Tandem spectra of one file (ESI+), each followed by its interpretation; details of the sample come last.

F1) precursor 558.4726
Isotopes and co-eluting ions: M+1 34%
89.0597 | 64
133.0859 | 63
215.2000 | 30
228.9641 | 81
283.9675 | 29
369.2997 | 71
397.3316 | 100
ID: C32H64NO6+; most likely C32H60O6 as [M+NH4]+. No structure assigned. Estimated probability 0.98. Retention 922 s. Collision energy 23.
Assigned peaks: 215.2000 = C13H27O2+; 369.2997 = C22H41O4+; 397.3316 = C24H45O4+
Possible structures for C32H60O6 [M+NH4]+ (probability): 2,2-bis(octanoyloxymethyl)butyl decanoate, CCCCCCCCCC(=O)OCC(CC)(COC(=O)CCCCCCC)COC(=O)CCCCCCC: 0.09; not listed: 0.91

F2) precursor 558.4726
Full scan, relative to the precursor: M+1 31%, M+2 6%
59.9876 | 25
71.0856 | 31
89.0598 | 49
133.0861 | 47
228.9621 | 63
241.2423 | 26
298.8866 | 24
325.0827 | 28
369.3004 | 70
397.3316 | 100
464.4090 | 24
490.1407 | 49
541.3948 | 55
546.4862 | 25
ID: Ion formula C32H64NO6+; adduct and structure open. Estimated probability 1.00. Retention 1114 s. Collision energy 23.
Assigned peaks: 71.0856 = C5H11+; 369.3004 = C22H41O4+; 397.3316 = C24H45O4+; 464.4090 = C29H54NO3+ (C3H10O3 lost)

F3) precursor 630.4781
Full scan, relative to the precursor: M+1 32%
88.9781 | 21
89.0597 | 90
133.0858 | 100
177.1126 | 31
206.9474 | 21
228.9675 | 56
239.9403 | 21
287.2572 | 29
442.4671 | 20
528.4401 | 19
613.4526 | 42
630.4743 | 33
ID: C31H68NO11+; most likely C31H64O11 as [M+NH4]+. No structure assigned. Class: Organooxygen compounds. Estimated probability 0.93. Retention 1595 s. Collision energy 23.
Assigned peaks: 89.0597 = C4H9O2+; 133.0858 = C6H13O3+; 177.1126 = C8H17O4+; 287.2572 = C17H35O3+; 613.4526 = C31H65O11+ (NH3 lost); 630.4743 = C31H68NO11+ (precursor)
Possible structures for C31H64O11 [M+NH4]+ (probability): CCCCCCCCCCCOCCOCCOCCOCCOCCOCCOCCOCCOCCOCCO: 0.51; not listed: 0.49

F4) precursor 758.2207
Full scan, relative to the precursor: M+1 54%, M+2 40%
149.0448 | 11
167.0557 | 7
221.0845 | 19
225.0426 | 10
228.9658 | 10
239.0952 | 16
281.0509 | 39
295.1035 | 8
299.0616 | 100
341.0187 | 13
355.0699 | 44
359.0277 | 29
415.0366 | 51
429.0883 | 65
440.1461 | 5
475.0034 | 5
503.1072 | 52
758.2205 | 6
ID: No confident match or formula. Retention 1168 s. Collision energy 23.

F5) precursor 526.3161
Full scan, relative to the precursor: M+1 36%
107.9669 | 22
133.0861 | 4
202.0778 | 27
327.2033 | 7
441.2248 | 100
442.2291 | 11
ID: Formula only (level 4): ion C30H39F3N5+; adduct uncertain. Retention 1064 s. Collision energy 23.
Assigned peaks: 202.0778 = C11H9FN3+; 327.2033 = C18H26F3N2+; 441.2248 = C25H28F3N4+ (C5H11N lost)

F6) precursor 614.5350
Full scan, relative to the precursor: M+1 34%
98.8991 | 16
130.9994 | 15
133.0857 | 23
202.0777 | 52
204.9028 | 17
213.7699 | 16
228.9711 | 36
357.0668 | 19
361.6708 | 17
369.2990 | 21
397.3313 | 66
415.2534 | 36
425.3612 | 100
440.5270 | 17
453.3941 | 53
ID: C36H72NO6+; most likely C36H68O6 as [M+NH4]+. No structure assigned. Class: Glycerolipids. Estimated probability 0.95. Retention 1159 s. Collision energy 23.
Assigned peaks: 369.2990 = C22H41O4+; 397.3313 = C24H45O4+; 425.3612 = C26H49O4+; 453.3941 = C28H53O4+

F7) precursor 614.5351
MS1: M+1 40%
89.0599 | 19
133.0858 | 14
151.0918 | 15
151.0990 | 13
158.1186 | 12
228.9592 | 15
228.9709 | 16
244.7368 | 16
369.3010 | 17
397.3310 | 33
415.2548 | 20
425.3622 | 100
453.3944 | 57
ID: C36H72NO6+; most likely C36H68O6 as [M+NH4]+. No structure assigned. Class: Glycerolipids. Estimated probability 0.95. Retention 1266 s. Collision energy 23.
Assigned peaks: 151.0990 = C9H13NO+•; 369.3010 = C22H41O4+; 397.3310 = C24H45O4+; 425.3622 = C26H49O4+; 453.3944 = C28H53O4+

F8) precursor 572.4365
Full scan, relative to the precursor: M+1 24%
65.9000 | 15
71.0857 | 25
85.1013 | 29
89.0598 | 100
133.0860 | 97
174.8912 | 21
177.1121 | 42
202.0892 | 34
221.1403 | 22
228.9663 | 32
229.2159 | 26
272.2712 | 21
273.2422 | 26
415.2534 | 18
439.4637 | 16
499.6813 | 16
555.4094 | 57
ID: Ion formula C28H62NO10+; adduct and structure open. Class: Organooxygen compounds. Estimated probability 0.99. Retention 978 s. Collision energy 23.
Assigned peaks: 71.0857 = C5H11+; 85.1013 = C6H13+; 89.0598 = C4H9O2+; 133.0860 = C6H13O3+; 177.1121 = C8H17O4+; 221.1403 = C13H19NO2+•; 229.2159 = C14H29O2+; 273.2422 = C16H33O3+; 415.2534 = C18H39O10+; 555.4094 = C28H59O10+ (NH3 lost)

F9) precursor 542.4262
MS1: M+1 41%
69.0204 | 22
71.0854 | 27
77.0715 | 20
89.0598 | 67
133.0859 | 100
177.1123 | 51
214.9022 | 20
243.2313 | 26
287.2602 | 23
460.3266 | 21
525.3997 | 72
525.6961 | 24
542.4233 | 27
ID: Ion formula C27H60NO9+; adduct and structure open. Class: Organooxygen compounds. Estimated probability 1.00. Retention 1217 s. Collision energy 23.
Assigned peaks: 71.0854 = C5H11+; 89.0598 = C4H9O2+; 133.0859 = C6H13O3+; 177.1123 = C8H17O4+; 243.2313 = C15H31O2+; 287.2602 = C20H33N+•; 525.3997 = C27H57O9+ (NH3 lost); 542.4233 = C27H60NO9+ (precursor)

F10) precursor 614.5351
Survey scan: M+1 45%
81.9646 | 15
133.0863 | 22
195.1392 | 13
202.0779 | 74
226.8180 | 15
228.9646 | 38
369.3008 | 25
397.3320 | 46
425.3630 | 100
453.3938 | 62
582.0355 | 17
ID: Best ion formula, uncertain: C36H72NO6+. Retention 1191 s. Collision energy 23.
Assigned peaks: 369.3008 = C22H41O4+; 397.3320 = C24H45O4+; 425.3630 = C26H49O4+; 453.3938 = C28H53O4+

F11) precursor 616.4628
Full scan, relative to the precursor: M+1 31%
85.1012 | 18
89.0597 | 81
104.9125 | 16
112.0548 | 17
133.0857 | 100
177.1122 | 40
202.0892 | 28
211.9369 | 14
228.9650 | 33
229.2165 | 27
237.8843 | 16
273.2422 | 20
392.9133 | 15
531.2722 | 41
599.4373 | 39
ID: C30H66NO11+; most likely C30H62O11 as [M+NH4]+. No structure assigned. Class: Organooxygen compounds. Estimated probability 0.90. Retention 1282 s. Collision energy 23.
Assigned peaks: 85.1012 = C6H13+; 89.0597 = C4H9O2+; 133.0857 = C6H13O3+; 177.1122 = C8H17O4+; 229.2165 = C14H29O2+; 273.2422 = C16H33O3+; 599.4373 = C30H63O11+ (NH3 lost)
Possible structures for C30H62O11 [M+NH4]+ (probability): CCCCCCCCCCOCCOCCOCCOCCOCCOCCOCCOCCOCCOCCO: 0.50; CCCCCCCCCCC(O)COCCOCCOCCOCCOCCOCCOCCOCCOCCO: 0.03; not listed: 0.47

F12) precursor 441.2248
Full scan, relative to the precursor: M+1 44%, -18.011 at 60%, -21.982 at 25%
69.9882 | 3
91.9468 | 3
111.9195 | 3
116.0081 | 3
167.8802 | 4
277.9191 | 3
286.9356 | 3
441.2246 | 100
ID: Not annotated. Retention 1390 s. Collision energy 23.

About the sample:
Sample origin: Homo sapiens
Acquired on: Thermo Orbitrap Exploris 240
Study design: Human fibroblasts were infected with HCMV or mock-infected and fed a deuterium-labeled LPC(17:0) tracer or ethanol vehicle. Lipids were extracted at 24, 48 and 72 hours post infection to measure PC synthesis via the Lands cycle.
Time: 24 hours post infection
Strain: HFF-hTERT fibroblasts
Treatment: mock infection
Material: cultured fibroblast cells
Sample: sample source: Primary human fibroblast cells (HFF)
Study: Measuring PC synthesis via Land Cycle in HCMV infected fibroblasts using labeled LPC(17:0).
